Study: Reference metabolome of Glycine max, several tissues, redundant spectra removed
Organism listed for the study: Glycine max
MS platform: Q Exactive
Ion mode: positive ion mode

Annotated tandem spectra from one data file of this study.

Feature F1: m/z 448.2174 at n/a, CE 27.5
55.0545:6[C4H7+] 69.0334:8[C4H5O+] 69.0699:9[C5H9+] 71.0490:12[C4H7O+] 79.0540:17[C6H7+] 81.0333:6[C5H5O+] 85.0283:12[C4H5O2+] 91.0539:14[C7H7+] 93.0697:20[C7H9+] 95.0488:7[C6H7O+] 97.0281:5[C5H5O2+] 105.0697:23[C8H9+] 107.0490:12[C7H7O+] 107.0853:28[C8H11+] 117.0696:5[C9H9+] 119.0854:8[C9H11+] 121.0645:20[C8H9O+] 121.1008:18[C9H13+] 131.0853:100[C10H11+] 135.0801:8[C9H11O+] 145.1009:30[C11H13+] 147.1164:5[C11H15+] 149.0958:49[C10H13O+] 153.0542:7[C8H9O3+] 163.1111:16[C11H15O+] 191.1062:19[C12H15O2+] 209.1168:83[C12H17O3+] 287.0543:50
Annotation: Likely formula C20H30O10 ([M+NH4]+, ion C20H34NO10+).
Ranked candidates for C20H30O10 [M+NH4]+: CC(=O)OC(C)CC(CC(CC1CC(OC(C)=O)CC(=O)O1)OC(C)=O)OC(C)=O (7%); CC(=O)OCC1C(COC(C)=O)C(COC(C)=O)C(COC(C)=O)C1COC(C)=O (7%); none of these (86%)

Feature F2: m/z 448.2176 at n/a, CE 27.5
57.0337:12[C3H5O+] 69.0335:6[C4H5O+] 70.0652:8 71.0491:79[C4H7O+] 75.0439:4[C3H7O2+] 83.0490:8[C5H7O+] 85.0283:100[C4H5O2+] 85.0646:7[C5H9O+] 97.0282:7[C5H5O2+] 105.0697:4[C8H9+] 111.0437:5[C6H7O2+] 127.0387:7[C6H7O3+] 129.0544:28[C6H9O3+] 131.0854:5[C10H11+] 145.0495:5[C6H9O4+] 147.0648:15[C6H11O4+] 149.0965:5[C10H13O+] 164.0912:5[C6H14NO4+] 191.1057:5[C12H15O2+] 209.1174:4[C12H17O3+] 227.1275:7[C12H19O4+] 285.0757:4 286.0779:8
Annotation: Composition C20H34NO10+; not identified further.

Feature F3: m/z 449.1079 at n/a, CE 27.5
153.0181:15[C7H5O4+] 213.0544:5[C13H9O3+] 231.0652:8[C13H11O4+] 241.0490:14[C14H9O4+] 269.0438:6[C15H9O5+] 270.0515:8 271.0551:11 272.0573:7 285.0752:24[C16H13O5+] 286.0786:41 287.0543:100[C15H11O6+] 287.0821:21
Annotation: Composition C21H21O11+; not identified further.

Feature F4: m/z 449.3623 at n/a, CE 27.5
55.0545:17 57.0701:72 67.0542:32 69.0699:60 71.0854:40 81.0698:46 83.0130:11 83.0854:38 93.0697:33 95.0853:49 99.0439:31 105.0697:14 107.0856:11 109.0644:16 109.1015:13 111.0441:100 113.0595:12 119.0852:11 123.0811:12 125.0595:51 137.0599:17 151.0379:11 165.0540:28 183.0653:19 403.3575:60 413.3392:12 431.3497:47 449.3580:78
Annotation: No confident match or formula.

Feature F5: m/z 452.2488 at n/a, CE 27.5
69.0335:12[C4H5O+] 69.0699:14[C5H9+] 71.0491:4[C4H7O+] 81.0334:14[C5H5O+] 85.0283:67[C4H5O2+] 97.0282:19[C5H5O2+] 99.0438:46[C5H7O2+] 103.0388:100[C4H7O3+] 109.0283:15[C6H5O2+] 127.0387:87[C6H7O3+] 145.0493:34[C6H9O4+] 163.0598:36[C6H11O5+] 289.0902:5 307.1016:10[C12H19O9+]
Annotation: Likely formula C20H34O10 ([M+NH4]+, ion C20H38NO10+). Likely class: Saccharolipids.
Ranked candidates for C20H34O10 [M+NH4]+: C=CC(CCCCC)OC1OC(COC(=O)CC(C)(O)CC(=O)O)C(O)C(O)C1O (in silico) (16%); none of these (84%)
